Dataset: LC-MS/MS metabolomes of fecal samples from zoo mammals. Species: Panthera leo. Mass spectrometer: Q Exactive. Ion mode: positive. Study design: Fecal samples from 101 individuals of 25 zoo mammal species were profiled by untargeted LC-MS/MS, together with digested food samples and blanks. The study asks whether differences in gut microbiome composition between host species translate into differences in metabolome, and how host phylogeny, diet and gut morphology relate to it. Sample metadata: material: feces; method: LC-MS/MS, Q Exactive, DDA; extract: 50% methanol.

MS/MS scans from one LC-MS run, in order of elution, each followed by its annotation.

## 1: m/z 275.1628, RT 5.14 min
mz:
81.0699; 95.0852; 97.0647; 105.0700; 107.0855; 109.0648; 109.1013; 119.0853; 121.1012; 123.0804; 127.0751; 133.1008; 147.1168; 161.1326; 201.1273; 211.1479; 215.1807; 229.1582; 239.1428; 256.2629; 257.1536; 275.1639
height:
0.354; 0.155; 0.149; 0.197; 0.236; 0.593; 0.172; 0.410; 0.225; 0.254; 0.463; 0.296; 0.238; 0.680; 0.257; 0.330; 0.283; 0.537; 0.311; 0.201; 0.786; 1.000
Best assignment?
Ion formula C17H23O3+; adduct and structure open.
Fragment ions: 275.1639 precursor; 257.1536 C17H21O2+ (H2O lost); 239.1428 C17H19O+ (2 H2O lost); 229.1582 C16H21O+ (CH2O2 lost); 211.1479 C16H19+ (CH2O2 + H2O lost); 201.1273 C14H17O+ (C3H6O2 lost); 161.1326 C12H17+; 147.1168 C11H15+; 133.1008 C10H13+; 127.0751 C7H11O2+; 123.0804 C8H11O+; 121.1012 C9H13+; 119.0853 C9H11+; 109.1013 C8H13+; 109.0648 C7H9O+; 107.0855 C8H11+; 105.0700 C8H9+; 97.0647 C6H9O+; 95.0852 C7H11+; 81.0699 C6H9+

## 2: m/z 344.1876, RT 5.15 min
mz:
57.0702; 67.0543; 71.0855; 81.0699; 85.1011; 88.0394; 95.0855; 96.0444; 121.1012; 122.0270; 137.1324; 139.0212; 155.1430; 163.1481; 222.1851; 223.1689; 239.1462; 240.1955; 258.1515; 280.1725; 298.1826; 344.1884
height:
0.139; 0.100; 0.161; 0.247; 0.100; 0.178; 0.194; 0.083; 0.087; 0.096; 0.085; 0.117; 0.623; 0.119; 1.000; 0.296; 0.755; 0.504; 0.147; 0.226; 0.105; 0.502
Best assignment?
Ion C17H30NO4S+, likely [M+H]+ of C17H29NO4S; structure open. Likely class: Carboxylic acids and derivatives.
Fragment ions: 344.1884 precursor; 298.1826 C16H28NO2S+ (CH2O2 lost); 280.1725 C16H26NOS+ (CH2O2 + H2O lost); 258.1515 C13H24NO2S+ (C4H6O2 lost); 240.1955 C14H26NO2+; 239.1462 C14H23OS+; 223.1689 C14H23O2+; 222.1851 C14H24NO+; 163.1481 C12H19+; 155.1430 C10H19O+; 139.0212 C7H7OS+; 137.1324 C10H17+; 122.0270 C3H8NO2S+; 121.1012 C9H13+; 96.0444 C5H6NO+; 95.0855 C7H11+; 88.0394 C3H6NO2+; 85.1011 C6H13+; 81.0699 C6H9+; 71.0855 C5H11+; 67.0543 C5H7+; 57.0702 C4H9+

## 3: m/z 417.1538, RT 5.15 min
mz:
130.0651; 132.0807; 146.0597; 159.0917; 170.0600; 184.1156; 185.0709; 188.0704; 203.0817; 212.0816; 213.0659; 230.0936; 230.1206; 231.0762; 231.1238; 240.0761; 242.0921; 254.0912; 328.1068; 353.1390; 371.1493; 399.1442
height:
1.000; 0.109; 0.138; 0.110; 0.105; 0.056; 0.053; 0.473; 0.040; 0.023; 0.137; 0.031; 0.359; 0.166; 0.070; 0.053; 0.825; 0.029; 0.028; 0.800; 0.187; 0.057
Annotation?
Ion C23H21N4O4+, likely [M+H]+ of C23H20N4O4; structure open. Likely class: Carboxylic acids and derivatives.
Fragment ions: 399.1442 C23H19N4O3+ (H2O lost); 371.1493 C22H19N4O2+ (CH2O2 lost); 353.1390 C22H17N4O+ (CH2O2 + H2O lost); 242.0921 C13H12N3O2+; 240.0761 C13H10N3O2+; 231.0762 C12H11N2O3+; 213.0659 C12H9N2O2+; 188.0704 C11H10NO2+; 185.0709 C11H9N2O+; 170.0600 C11H8NO+; 159.0917 C10H11N2+; 146.0597 C9H8NO+; 132.0807 C9H10N+; 130.0651 C9H8N+
Structure candidates for C23H20N4O4 [M+H]+, most likely first: Cc1cc(=O)c(C(=O)NC(Cc2c[nH]c3ccccc23)C(=O)O)nn1-c1ccccc1 (in silico): 0.06; O=C=NC(Cc1c[nH]c2ccccc12)C(=O)NC(Cc1c[nH]c2ccccc12)C(=O)O: 0.04; not listed: 0.90

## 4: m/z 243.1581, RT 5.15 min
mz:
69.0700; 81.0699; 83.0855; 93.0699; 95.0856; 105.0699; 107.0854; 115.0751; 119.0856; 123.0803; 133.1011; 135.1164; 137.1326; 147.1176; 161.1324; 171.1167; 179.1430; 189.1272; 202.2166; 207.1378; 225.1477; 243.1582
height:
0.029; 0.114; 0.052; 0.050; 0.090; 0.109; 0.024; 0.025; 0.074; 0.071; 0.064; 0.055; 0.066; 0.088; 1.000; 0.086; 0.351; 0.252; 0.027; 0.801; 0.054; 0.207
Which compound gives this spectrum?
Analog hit: Dodecanedioic acid | O=C(O)CCCCCCCCCCC(=O)O | [M+H]+ | delta +12.0000 | +C. That gives C13H22O4 ([M+H]+). The scaffold is a hypothesis.
Fragment ions: 243.1582 precursor; 225.1477 C13H21O3+ (H2O lost); 207.1378 C13H19O2+ (2 H2O lost); 189.1272 C13H17O+ (3 H2O lost); 179.1430 C12H19O+ (CH2O2 + H2O lost); 171.1167 C13H15+ (H8O4 lost); 161.1324 C12H17+ (CH6O4 lost); 147.1176 C11H15+ (C2H8O4 lost); 137.1326 C10H17+; 135.1164 C10H15+; 133.1011 C10H13+; 123.0803 C8H11O+; 119.0856 C9H11+; 115.0751 C6H11O2+; 107.0854 C8H11+; 105.0699 C8H9+; 95.0856 C7H11+; 93.0699 C7H9+; 83.0855 C6H11+; 81.0699 C6H9+; 69.0700 C5H9+

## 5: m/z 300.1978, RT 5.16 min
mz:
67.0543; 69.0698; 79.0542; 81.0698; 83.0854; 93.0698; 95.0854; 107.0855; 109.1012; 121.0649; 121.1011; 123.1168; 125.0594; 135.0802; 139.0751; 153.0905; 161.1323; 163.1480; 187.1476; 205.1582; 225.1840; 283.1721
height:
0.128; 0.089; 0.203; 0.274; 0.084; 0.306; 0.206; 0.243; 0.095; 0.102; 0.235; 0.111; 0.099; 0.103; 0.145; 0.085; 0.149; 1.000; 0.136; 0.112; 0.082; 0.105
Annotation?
Ion formula C16H30NO2S+; adduct and structure open.
Fragment ions: 283.1721 C16H27O2S+ (NH3 lost); 225.1840 C14H25O2+ (C2H5NS lost); 205.1582 C14H21O+ (C2H9NOS lost); 187.1476 C14H19+; 163.1480 C12H19+; 161.1323 C12H17+; 153.0905 C9H13O2+; 139.0751 C8H11O2+; 135.0802 C9H11O+; 125.0594 C7H9O2+; 123.1168 C9H15+; 121.1011 C9H13+; 121.0649 C8H9O+; 109.1012 C8H13+; 107.0855 C8H11+; 95.0854 C7H11+; 93.0698 C7H9+; 83.0854 C6H11+; 81.0698 C6H9+; 79.0542 C6H7+; 69.0698 C5H9+; 67.0543 C5H7+

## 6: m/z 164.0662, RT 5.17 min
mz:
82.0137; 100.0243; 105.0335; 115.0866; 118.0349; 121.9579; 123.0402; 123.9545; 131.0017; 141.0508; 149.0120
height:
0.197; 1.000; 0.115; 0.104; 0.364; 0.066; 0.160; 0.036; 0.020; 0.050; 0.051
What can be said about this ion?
Unknown.

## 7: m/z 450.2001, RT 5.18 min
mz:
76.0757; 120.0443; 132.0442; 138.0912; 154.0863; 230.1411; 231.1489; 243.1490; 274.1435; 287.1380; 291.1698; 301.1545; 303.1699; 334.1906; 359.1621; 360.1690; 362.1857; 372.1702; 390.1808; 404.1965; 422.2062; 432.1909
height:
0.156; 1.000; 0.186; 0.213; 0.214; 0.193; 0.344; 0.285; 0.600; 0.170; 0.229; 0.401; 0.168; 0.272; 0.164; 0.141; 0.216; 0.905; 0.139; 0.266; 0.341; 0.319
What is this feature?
Ion formula C25H28N3O5+; adduct and structure open.
Fragment ions: 432.1909 C25H26N3O4+ (H2O lost); 422.2062 C24H28N3O4+ (CO lost); 404.1965 C24H26N3O3+ (CH2O2 lost); 390.1808 C23H24N3O3+ (C2H4O2 lost); 372.1702 C23H22N3O2+ (C2H6O3 lost); 362.1857 C22H24N3O2+ (C3H4O3 lost); 360.1690 C19H24N2O5+•; 359.1621 C22H21N3O2+•; 334.1906 C21H24N3O+; 303.1699 C17H23N2O3+; 301.1545 C17H21N2O3+; 291.1698 C16H23N2O3+; 287.1380 C16H19N2O3+; 274.1435 C16H20NO3+; 243.1490 C15H19N2O+; 231.1489 C14H19N2O+; 230.1411 C14H18N2O+•; 154.0863 C8H12NO2+; 138.0912 C8H12NO+; 132.0442 C8H6NO+; 120.0443 C7H6NO+; 76.0757 C3H10NO+

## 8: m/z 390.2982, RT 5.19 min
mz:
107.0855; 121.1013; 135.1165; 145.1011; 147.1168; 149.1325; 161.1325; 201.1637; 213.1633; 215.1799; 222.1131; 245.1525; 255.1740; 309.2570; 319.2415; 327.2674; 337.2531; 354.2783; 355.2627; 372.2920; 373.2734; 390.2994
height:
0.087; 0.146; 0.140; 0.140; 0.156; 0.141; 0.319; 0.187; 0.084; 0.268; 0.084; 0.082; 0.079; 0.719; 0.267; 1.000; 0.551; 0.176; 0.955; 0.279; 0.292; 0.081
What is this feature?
Ion formula C24H40NO3+; adduct and structure open. Likely class: Steroids and steroid derivatives.
Fragment ions: 390.2994 precursor; 373.2734 C24H37O3+ (NH3 lost); 355.2627 C24H35O2+ (H2O + NH3 lost); 354.2783 C24H36NO+ (2 H2O lost); 337.2531 C24H33O+ (2 H2O + NH3 lost); 327.2674 C23H35O+ (CH5NO2 lost); 319.2415 C24H31+ (H9NO3 lost); 309.2570 C23H33+ (CH7NO3 lost); 245.1525 C16H21O2+; 222.1131 C12H16NO3+; 215.1799 C16H23+; 213.1633 C16H21+; 201.1637 C15H21+; 161.1325 C12H17+; 149.1325 C11H17+; 147.1168 C11H15+; 145.1011 C11H13+; 135.1165 C10H15+; 121.1013 C9H13+; 107.0855 C8H11+
